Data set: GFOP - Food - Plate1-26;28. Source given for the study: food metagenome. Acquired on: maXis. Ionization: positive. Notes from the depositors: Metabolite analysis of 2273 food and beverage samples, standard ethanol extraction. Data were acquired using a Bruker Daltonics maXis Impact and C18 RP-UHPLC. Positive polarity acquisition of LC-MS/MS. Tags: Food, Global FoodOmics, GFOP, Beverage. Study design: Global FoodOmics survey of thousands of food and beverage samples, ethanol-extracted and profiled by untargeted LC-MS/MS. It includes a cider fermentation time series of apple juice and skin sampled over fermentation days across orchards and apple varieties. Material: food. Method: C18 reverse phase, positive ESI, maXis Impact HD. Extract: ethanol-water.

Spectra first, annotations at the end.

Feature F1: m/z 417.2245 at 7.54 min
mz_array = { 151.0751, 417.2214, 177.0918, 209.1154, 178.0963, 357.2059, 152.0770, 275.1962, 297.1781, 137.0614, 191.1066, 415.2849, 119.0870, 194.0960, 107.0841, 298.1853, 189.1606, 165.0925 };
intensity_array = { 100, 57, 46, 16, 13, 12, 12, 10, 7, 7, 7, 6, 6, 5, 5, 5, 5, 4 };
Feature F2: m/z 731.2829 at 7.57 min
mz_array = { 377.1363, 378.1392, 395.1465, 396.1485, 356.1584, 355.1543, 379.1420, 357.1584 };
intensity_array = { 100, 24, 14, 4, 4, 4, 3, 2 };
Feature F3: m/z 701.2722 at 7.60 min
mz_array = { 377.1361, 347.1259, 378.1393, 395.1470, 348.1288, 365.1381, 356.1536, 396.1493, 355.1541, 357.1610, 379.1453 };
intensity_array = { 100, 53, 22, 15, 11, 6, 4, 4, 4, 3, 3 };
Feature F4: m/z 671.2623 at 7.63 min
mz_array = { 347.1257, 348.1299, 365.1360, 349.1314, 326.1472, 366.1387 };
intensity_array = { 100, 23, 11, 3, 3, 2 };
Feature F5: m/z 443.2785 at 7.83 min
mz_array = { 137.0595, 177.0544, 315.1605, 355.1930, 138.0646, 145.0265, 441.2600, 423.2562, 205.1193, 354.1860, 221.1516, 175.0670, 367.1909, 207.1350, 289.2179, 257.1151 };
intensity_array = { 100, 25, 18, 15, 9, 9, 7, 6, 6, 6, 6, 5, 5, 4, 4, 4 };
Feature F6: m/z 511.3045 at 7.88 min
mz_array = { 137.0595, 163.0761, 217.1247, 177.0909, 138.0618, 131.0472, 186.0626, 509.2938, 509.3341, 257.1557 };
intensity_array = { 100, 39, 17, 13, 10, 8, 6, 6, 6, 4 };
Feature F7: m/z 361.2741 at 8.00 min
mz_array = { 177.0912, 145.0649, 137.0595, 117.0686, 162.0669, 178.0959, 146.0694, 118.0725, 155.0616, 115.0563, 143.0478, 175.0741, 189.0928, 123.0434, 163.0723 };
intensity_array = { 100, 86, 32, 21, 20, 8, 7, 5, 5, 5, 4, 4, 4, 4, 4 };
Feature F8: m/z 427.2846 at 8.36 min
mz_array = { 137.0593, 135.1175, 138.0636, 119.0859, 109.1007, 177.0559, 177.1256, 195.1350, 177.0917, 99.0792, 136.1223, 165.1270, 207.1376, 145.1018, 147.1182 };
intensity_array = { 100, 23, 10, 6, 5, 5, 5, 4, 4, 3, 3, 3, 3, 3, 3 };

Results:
F1 (417.2245): No annotation.
F2 (731.2829): Ion formula C42H44NaO10+; adduct and structure open.
Annotated peaks: 377.1363: C21H22NaO5+; 395.1465: C21H24NaO6+
F3 (701.2722): Unassigned.
F4 (671.2623): Ion formula C40H40NaO8+; adduct and structure open.
Annotated peaks: 347.1257: C20H20NaO4+; 365.1360: C20H22NaO5+
F5 (443.2785): Not annotated.
F6 (511.3045): No annotation.
F7 (361.2741): Ion formula C23H37O3+; adduct and structure open. Likely class: Phenols. Confidence 0.99.
Annotated peaks: 145.0649: C10H9O+; 162.0669: C10H10O2+•; 177.0912: C11H13O2+
F8 (427.2846): Ion formula C27H39O4+; adduct and structure open. Confidence 0.99.
Annotated peaks: 109.1007: C8H13+; 119.0859: C9H11+; 135.1175: C10H15+
